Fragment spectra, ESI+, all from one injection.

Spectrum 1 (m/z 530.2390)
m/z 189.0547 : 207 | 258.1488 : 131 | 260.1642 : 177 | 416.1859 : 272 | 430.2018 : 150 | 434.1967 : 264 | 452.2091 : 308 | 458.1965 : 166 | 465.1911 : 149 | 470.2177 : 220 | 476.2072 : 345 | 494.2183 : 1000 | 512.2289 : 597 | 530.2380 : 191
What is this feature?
The ion is C28H36NO9+. Observed at 2.4 min.
Peak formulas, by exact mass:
189.0547: C11H9O3+
258.1488: C16H20NO2+
260.1642: C16H22NO2+
416.1859: C26H26NO4+
430.2018: C27H28NO4+
434.1967: C26H28NO5+
452.2091: C26H30NO6+
458.1965: C28H28NO5+
465.1911: C27H29O7+
470.2177: C26H32NO7+
476.2072: C28H30NO6+
494.2183: C28H32NO7+
512.2289: C28H34NO8+
530.2380: C28H36NO9+ precursor

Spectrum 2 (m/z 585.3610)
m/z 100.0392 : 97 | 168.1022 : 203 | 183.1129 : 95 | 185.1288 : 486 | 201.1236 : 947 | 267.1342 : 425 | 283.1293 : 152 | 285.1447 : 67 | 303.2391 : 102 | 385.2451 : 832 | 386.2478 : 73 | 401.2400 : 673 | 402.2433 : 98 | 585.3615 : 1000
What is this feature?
C27H48N6O8, [M+H]+: dehydroxynocardamine or an isomer (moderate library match). O=C1CCC(=O)NCCCCCN(O)C(=O)CCC(=O)NCCCCCN(O)C(=O)CCC(=O)NCCCCCN1. Observed at 2.5 min.
Peak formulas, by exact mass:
100.0392: C4H6NO2+
168.1022: C9H14NO2+
183.1129: C9H15N2O2+
185.1288: C9H17N2O2+
201.1236: C9H17N2O3+
303.2391: C14H31N4O3+
385.2451: C18H33N4O5+
401.2400: C18H33N4O6+
585.3615: C27H49N6O8+ precursor

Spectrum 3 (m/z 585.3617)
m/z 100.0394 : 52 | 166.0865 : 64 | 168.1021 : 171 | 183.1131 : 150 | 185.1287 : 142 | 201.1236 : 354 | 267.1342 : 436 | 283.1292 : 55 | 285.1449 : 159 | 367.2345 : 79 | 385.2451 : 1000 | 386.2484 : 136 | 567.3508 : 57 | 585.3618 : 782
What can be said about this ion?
C27H48N6O8, seen as [M+H]+. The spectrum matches dehydroxynocardamine, O=C1CCC(=O)NCCCCCN(O)C(=O)CCC(=O)NCCCCCN(O)C(=O)CCC(=O)NCCCCCN1 (MSI level 2). (Macrolactams). Observed at 2.8 min.
Peak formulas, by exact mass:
100.0394: C4H6NO2+
166.0865: C9H12NO2+
168.1021: C9H14NO2+
183.1131: C9H15N2O2+
185.1287: C9H17N2O2+
201.1236: C9H17N2O3+
385.2451: C18H33N4O5+
585.3618: C27H49N6O8+ precursor

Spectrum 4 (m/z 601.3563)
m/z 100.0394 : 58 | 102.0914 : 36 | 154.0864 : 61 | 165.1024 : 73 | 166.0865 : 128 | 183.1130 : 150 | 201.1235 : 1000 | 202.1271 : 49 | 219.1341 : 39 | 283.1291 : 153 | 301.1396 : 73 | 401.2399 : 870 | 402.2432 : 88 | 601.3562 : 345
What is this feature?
[M+H]+, C27H48N6O9, O=C1CCC(=O)N(O)CCCCCNC(=O)CCC(=O)N(O)CCCCCNC(=O)CCC(=O)N(O)CCCCCN1, deferrioxamine E [level 2]. Class: Macrolactams. Observed at 2.9 min.
Peak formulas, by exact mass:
100.0394: C4H6NO2+
102.0914: C5H12NO+
154.0864: C8H12NO2+
165.1024: C9H13N2O+
166.0865: C9H12NO2+
183.1130: C9H15N2O2+
201.1235: C9H17N2O3+
401.2399: C18H33N4O6+
601.3562: C27H49N6O9+ precursor

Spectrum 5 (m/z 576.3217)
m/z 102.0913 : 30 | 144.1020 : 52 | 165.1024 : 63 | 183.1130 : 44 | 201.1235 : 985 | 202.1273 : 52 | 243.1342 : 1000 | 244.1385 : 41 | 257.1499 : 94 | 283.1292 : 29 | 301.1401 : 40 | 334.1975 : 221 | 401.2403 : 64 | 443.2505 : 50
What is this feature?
Level 2: MFO-1 | C25H45N5O10 | [M+H]+ | CC(=O)N(O)CCCCCNC(=O)CCC(=O)N(O)CCCCCNC(=O)CCC(=O)N(O)CCCCC(=O)O. Compound class: Lipids and lipid-like molecules / Fatty Acyls. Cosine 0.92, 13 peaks. Observed at 2.9 min.
Peak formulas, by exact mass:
102.0913: C5H12NO+
144.1020: C7H14NO2+ (piece *CCCCCN(O)C(C)=O)
165.1024: C9H13N2O+
183.1130: C9H15N2O2+
201.1235: C9H17N2O3+ (piece *CC(=O)NCCCCCN(O)C(C)=O)
243.1342: C11H19N2O4+ (piece *C(=O)CCC(=O)NCCCCCN(O)C(C)=O)
283.1292: C13H19N2O5+
301.1401: C13H21N2O6+
334.1975: C14H28N3O6+ (piece *N(O)CCCCCNC(=O)CCC(=O)N(O)CCCCC(=O)O)
443.2505: C20H35N4O7+

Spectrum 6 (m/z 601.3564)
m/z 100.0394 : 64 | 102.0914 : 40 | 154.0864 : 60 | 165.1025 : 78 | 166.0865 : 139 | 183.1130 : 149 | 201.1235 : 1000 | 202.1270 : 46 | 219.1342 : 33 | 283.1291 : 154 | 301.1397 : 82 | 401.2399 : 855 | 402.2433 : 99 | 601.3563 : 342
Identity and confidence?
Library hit: deferrioxamine E; C27H48N6O9; [M+H]+; O=C1CCC(=O)N(O)CCCCCNC(=O)CCC(=O)N(O)CCCCCNC(=O)CCC(=O)N(O)CCCCCN1. Observed at 3.0 min.
Peak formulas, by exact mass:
100.0394: C4H6NO2+
102.0914: C5H12NO+
154.0864: C8H12NO2+
165.1025: C9H13N2O+
166.0865: C9H12NO2+
183.1130: C9H15N2O2+
201.1235: C9H17N2O3+
401.2399: C18H33N4O6+
601.3563: C27H49N6O9+ precursor

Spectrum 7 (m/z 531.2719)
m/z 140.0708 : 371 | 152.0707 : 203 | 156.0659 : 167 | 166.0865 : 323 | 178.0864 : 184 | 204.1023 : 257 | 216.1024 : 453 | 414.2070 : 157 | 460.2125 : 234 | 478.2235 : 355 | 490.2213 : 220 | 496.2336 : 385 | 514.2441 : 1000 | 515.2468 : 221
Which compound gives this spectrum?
Ion C28H39N2O8+, likely [M+NH4]+ of C28H35NO8; structure open. Observed at 4.3 min.
Peak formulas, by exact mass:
140.0708: C7H10NO2+
152.0707: C8H10NO2+
156.0659: C7H10NO3+
166.0865: C9H12NO2+
178.0864: C10H12NO2+
204.1023: C12H14NO2+
216.1024: C13H14NO2+
414.2070: C27H28NO3+
460.2125: C28H30NO5+
478.2235: C28H32NO6+
496.2336: C28H34NO7+
514.2441: C28H36NO8+

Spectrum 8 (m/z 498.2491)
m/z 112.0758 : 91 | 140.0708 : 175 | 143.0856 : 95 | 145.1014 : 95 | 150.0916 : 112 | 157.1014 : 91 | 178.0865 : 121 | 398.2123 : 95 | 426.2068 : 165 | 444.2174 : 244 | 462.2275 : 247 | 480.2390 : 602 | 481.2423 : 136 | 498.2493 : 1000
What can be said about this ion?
Ion formula probably C28H36NO7+. Observed at 4.4 min.
Peak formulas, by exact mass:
112.0758: C6H10NO+
140.0708: C7H10NO2+
143.0856: C11H11+
145.1014: C11H13+
150.0916: C9H12NO+
157.1014: C12H13+
178.0865: C10H12NO2+
398.2123: C27H28NO2+
426.2068: C28H28NO3+
444.2174: C28H30NO4+
462.2275: C28H32NO5+
480.2390: C28H34NO6+
498.2493: C28H36NO7+ precursor

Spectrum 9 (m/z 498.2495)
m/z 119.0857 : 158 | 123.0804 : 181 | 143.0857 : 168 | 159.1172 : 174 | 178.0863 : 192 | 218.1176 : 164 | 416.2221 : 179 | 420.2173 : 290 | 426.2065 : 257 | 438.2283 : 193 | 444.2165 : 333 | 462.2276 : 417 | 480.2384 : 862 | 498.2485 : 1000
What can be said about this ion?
The ion is C28H36NO7+. Observed at 4.5 min.
Peak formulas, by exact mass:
119.0857: C9H11+
123.0804: C8H11O+
143.0857: C11H11+
159.1172: C12H15+
178.0863: C10H12NO2+
218.1176: C13H16NO2+
416.2221: C27H30NO3+
420.2173: C26H30NO4+
426.2065: C28H28NO3+
438.2283: C26H32NO5+
444.2165: C28H30NO4+
462.2276: C28H32NO5+
480.2384: C28H34NO6+
498.2485: C28H36NO7+ precursor

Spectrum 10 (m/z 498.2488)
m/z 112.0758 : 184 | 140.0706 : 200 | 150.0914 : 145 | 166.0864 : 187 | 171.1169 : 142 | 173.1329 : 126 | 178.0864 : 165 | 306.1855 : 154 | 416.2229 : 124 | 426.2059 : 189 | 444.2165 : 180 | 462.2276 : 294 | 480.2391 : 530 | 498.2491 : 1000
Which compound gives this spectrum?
The ion is C28H36NO7+. Observed at 4.6 min.
Peak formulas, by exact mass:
112.0758: C6H10NO+
140.0706: C7H10NO2+
150.0914: C9H12NO+
166.0864: C9H12NO2+
171.1169: C13H15+
173.1329: C13H17+
178.0864: C10H12NO2+
306.1855: C21H24NO+
416.2229: C27H30NO3+
426.2059: C28H28NO3+
444.2165: C28H30NO4+
462.2276: C28H32NO5+
480.2391: C28H34NO6+
498.2491: C28H36NO7+ precursor

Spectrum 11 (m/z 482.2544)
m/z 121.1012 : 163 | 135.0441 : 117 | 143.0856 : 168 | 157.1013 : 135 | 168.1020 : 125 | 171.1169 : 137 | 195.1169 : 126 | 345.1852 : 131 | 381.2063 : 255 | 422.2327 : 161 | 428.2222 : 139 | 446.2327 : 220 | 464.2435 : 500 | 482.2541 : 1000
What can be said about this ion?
Ion formula probably C28H36NO6+. Observed at 4.7 min.
Peak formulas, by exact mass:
121.1012: C9H13+
135.0441: C8H7O2+
143.0856: C11H11+
157.1013: C12H13+
168.1020: C9H14NO2+
171.1169: C13H15+
195.1169: C15H15+
345.1852: C24H25O2+
381.2063: C24H29O4+
422.2327: C26H32NO4+
428.2222: C28H30NO3+
446.2327: C28H32NO4+
464.2435: C28H34NO5+
482.2541: C28H36NO6+ precursor

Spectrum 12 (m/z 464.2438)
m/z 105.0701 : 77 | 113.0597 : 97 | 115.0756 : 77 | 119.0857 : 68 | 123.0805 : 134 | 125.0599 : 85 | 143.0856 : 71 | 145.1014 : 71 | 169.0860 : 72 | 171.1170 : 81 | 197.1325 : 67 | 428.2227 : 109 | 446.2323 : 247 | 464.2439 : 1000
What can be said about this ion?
The ion is C28H34NO5+. Observed at 4.7 min.
Peak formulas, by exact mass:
105.0701: C8H9+
113.0597: C6H9O2+
115.0756: C6H11O2+
119.0857: C9H11+
123.0805: C8H11O+
125.0599: C7H9O2+
143.0856: C11H11+
145.1014: C11H13+
169.0860: C9H13O3+
171.1170: C13H15+
197.1325: C15H17+
428.2227: C28H30NO3+
446.2323: C28H32NO4+
464.2439: C28H34NO5+ precursor

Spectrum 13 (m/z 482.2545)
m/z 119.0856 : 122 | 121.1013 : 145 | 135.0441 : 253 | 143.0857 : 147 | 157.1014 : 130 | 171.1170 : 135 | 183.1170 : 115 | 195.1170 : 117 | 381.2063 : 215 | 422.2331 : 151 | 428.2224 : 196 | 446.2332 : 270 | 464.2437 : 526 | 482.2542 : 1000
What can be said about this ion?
Ion formula probably C28H36NO6+. Observed at 4.8 min.
Peak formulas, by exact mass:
119.0856: C9H11+
121.1013: C9H13+
135.0441: C8H7O2+
143.0857: C11H11+
157.1014: C12H13+
171.1170: C13H15+
183.1170: C14H15+
195.1170: C15H15+
381.2063: C24H29O4+
422.2331: C26H32NO4+
428.2224: C28H30NO3+
446.2332: C28H32NO4+
464.2437: C28H34NO5+
482.2542: C28H36NO6+ precursor

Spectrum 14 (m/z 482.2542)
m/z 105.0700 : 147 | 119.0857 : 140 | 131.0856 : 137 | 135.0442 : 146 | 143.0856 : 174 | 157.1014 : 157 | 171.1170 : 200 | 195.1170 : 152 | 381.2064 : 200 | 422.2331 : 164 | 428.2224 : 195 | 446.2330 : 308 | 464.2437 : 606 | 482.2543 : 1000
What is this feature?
Ion formula probably C28H36NO6+. Observed at 4.9 min.
Peak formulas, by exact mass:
105.0700: C8H9+
119.0857: C9H11+
131.0856: C10H11+
135.0442: C8H7O2+
143.0856: C11H11+
157.1014: C12H13+
171.1170: C13H15+
195.1170: C15H15+
381.2064: C24H29O4+
422.2331: C26H32NO4+
428.2224: C28H30NO3+
446.2330: C28H32NO4+
464.2437: C28H34NO5+
482.2543: C28H36NO6+ precursor

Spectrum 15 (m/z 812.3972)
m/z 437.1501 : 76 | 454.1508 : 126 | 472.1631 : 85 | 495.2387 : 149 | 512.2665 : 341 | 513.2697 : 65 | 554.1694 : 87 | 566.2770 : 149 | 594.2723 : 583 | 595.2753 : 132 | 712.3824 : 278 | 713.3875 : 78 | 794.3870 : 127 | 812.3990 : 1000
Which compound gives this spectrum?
Unassigned. Observed at 5.0 min.

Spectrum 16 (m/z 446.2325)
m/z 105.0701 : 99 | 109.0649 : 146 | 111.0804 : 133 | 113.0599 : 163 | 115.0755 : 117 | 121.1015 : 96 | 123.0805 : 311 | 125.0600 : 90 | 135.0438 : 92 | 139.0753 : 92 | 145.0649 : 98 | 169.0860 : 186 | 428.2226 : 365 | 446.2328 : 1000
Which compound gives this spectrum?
Ion formula probably C28H32NO4+. Observed at 5.0 min.
Peak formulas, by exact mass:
105.0701: C8H9+
109.0649: C7H9O+
111.0804: C7H11O+
113.0599: C6H9O2+
115.0755: C6H11O2+
121.1015: C9H13+
123.0805: C8H11O+
125.0600: C7H9O2+
135.0438: C8H7O2+
139.0753: C8H11O2+
145.0649: C10H9O+
169.0860: C9H13O3+
428.2226: C28H30NO3+
446.2328: C28H32NO4+ precursor

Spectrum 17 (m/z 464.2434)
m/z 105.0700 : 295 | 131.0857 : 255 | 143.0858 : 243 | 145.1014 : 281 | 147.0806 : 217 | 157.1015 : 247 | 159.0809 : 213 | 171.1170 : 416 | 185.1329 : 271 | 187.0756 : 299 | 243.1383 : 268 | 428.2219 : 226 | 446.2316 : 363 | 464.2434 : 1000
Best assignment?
The ion is C28H34NO5+. Observed at 5.0 min.
Peak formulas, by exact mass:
105.0700: C8H9+
131.0857: C10H11+
143.0858: C11H11+
145.1014: C11H13+
147.0806: C10H11O+
157.1015: C12H13+
159.0809: C11H11O+
171.1170: C13H15+
185.1329: C14H17+
187.0756: C12H11O2+
243.1383: C16H19O2+
428.2219: C28H30NO3+
446.2316: C28H32NO4+
464.2434: C28H34NO5+ precursor

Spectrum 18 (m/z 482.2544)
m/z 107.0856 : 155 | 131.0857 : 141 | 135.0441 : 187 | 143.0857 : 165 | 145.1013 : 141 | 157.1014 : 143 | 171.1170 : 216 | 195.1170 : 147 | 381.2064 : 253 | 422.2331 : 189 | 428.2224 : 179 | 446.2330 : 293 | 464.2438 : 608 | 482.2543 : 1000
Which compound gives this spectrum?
Ion formula probably C28H36NO6+. Observed at 5.0 min.
Peak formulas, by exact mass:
107.0856: C8H11+
131.0857: C10H11+
135.0441: C8H7O2+
143.0857: C11H11+
145.1013: C11H13+
157.1014: C12H13+
171.1170: C13H15+
195.1170: C15H15+
381.2064: C24H29O4+
422.2331: C26H32NO4+
428.2224: C28H30NO3+
446.2330: C28H32NO4+
464.2438: C28H34NO5+
482.2543: C28H36NO6+ precursor

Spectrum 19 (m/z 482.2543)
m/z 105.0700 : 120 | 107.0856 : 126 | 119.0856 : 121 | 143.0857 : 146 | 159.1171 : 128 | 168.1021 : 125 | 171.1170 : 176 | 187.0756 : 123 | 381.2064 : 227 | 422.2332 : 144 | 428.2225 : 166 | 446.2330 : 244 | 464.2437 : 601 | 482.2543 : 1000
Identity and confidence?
Ion formula probably C28H36NO6+. Observed at 5.2 min.
Peak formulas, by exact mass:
105.0700: C8H9+
107.0856: C8H11+
119.0856: C9H11+
143.0857: C11H11+
159.1171: C12H15+
168.1021: C9H14NO2+
171.1170: C13H15+
187.0756: C12H11O2+
381.2064: C24H29O4+
422.2332: C26H32NO4+
428.2225: C28H30NO3+
446.2330: C28H32NO4+
464.2437: C28H34NO5+
482.2543: C28H36NO6+ precursor

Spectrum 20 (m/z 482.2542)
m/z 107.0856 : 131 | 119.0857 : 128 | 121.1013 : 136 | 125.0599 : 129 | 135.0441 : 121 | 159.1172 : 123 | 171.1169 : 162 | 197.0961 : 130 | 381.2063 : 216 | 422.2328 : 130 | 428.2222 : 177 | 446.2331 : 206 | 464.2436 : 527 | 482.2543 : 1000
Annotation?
Ion formula probably C28H36NO6+. Observed at 5.3 min.
Peak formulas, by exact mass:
107.0856: C8H11+
119.0857: C9H11+
121.1013: C9H13+
125.0599: C7H9O2+
135.0441: C8H7O2+
159.1172: C12H15+
171.1169: C13H15+
197.0961: C14H13O+
381.2063: C24H29O4+
422.2328: C26H32NO4+
428.2222: C28H30NO3+
446.2331: C28H32NO4+
464.2436: C28H34NO5+
482.2543: C28H36NO6+ precursor

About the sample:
Organism: Streptomyces sp.
MS platform: Q Exactive
Material: culture extract
Extract: methanol
Method: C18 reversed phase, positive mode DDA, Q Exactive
Time: 14 days
Medium: ISP-2 agar
Project: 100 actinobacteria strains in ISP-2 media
